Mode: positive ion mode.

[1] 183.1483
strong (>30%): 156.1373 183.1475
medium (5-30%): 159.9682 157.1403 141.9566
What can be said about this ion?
Likely formula C10H18N2O ([M+H]+, ion C10H19N2O+). Elutes at 3.3 min.
Peak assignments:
  156.1373 C9H18NO+ (loss of HCN)
  183.1475 C10H19N2O+ (precursor)

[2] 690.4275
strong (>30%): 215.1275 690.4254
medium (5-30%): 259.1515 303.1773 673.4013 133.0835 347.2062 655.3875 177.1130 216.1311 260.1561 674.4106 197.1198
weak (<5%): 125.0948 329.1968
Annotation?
Likely formula C31H60O15 ([M+NH4]+, ion C31H64NO15+). Elutes at 3.9 min.
Peak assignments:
  215.1275 C11H19O4+
  329.1968 C17H29O6+
  347.2062 C17H31O7+
  655.3875 C31H59O14+ (loss of H2O + NH3)
  673.4013 C31H61O15+ (loss of NH3)
  690.4254 C31H64NO15+ (precursor)
Ranked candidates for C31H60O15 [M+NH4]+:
  O=C(O)CCCCCCCC(=O)OCCOCCOCCOCCOCCOCCOCCOCCOCCOCCOCCO (in silico): 0.19
  other: 0.81

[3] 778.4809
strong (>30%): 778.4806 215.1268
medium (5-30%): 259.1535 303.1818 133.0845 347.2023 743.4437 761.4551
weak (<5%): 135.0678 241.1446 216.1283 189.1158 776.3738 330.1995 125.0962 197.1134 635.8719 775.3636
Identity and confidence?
Likely formula C35H68O17 ([M+NH4]+, ion C35H72NO17+). Elutes at 4.0 min.
Peak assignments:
  125.0962 C8H13O+
  215.1268 C11H19O4+
  259.1535 C13H23O5+
  303.1818 C18H25NO3+•
  743.4437 C35H67O16+ (loss of H2O + NH3)
  761.4551 C35H69O17+ (loss of NH3)
  778.4806 C35H72NO17+ (precursor)
Ranked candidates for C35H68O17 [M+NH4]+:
  O=C(O)CCCCCCCC(=O)OCCOCCOCCOCCOCCOCCOCCOCCOCCOCCOCCOCCOCCO (in silico): 0.22
  other: 0.78

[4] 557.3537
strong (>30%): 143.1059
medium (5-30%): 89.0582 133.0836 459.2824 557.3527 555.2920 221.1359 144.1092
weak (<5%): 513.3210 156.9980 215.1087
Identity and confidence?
The ion is C26H53O12+. Elutes at 4.3 min.
Peak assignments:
  143.1059 C8H15O2+
  156.9980 C2H5O8+
  557.3527 C26H53O12+ (precursor)

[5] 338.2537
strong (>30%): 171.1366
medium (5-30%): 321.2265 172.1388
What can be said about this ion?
The ion is C16H36NO6+. This ion alone may not settle the call. Elutes at 4.8 min.
Peak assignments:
  171.1366 C10H19O2+ (loss of C6H17NO4)
  321.2265 C16H33O6+ (loss of NH3)

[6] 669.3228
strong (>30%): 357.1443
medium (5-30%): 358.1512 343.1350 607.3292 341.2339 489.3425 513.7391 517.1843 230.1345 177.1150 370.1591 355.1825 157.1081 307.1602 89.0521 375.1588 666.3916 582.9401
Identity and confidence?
Formula C36H42FN8O2P ([M+H]+), rings plus double bonds: 20. No structure assigned. Elutes at 5.2 min.

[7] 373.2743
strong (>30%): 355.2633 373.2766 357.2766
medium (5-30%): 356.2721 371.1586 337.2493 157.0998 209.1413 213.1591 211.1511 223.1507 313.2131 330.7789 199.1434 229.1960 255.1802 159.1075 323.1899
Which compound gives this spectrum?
The ion is C24H37O3+. Elutes at 5.4 min.
Peak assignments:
  229.1960 C17H25+ (loss of C7H12O3)
  355.2633 C24H35O2+ (loss of H2O)
  356.2721 C24H36O2+•
  373.2766 C24H37O3+ (precursor)

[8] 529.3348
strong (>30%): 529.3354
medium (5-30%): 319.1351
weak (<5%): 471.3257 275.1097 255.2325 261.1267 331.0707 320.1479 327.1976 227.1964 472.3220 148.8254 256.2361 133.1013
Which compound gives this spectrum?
Likely formula C26H50O9 ([M+Na]+, ion C26H50NaO9+). Elutes at 6.9 min.
Peak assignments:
  133.1013 C10H13+
  255.2325 C16H31O2+
  275.1097 C10H20NaO7+
  319.1351 C12H24NaO8+
  471.3257 C24H48NaO7+ (loss of C2H2O2)
  529.3354 C26H50NaO9+ (precursor)
Ranked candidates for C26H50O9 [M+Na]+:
  CCCCCCCCCCCCCC(=O)OCCOCCOCCOCCOCCOCC(=O)O (in silico): 0.21
  other: 0.79

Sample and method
Organism or sample type: Homo sapiens
Instrument: maXis impact HD
Sample: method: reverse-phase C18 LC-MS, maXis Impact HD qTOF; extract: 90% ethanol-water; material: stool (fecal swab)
Project: American Gut Phase 1 - Metabolomics
Tags: human, stool, fecal, metabolome
Accession: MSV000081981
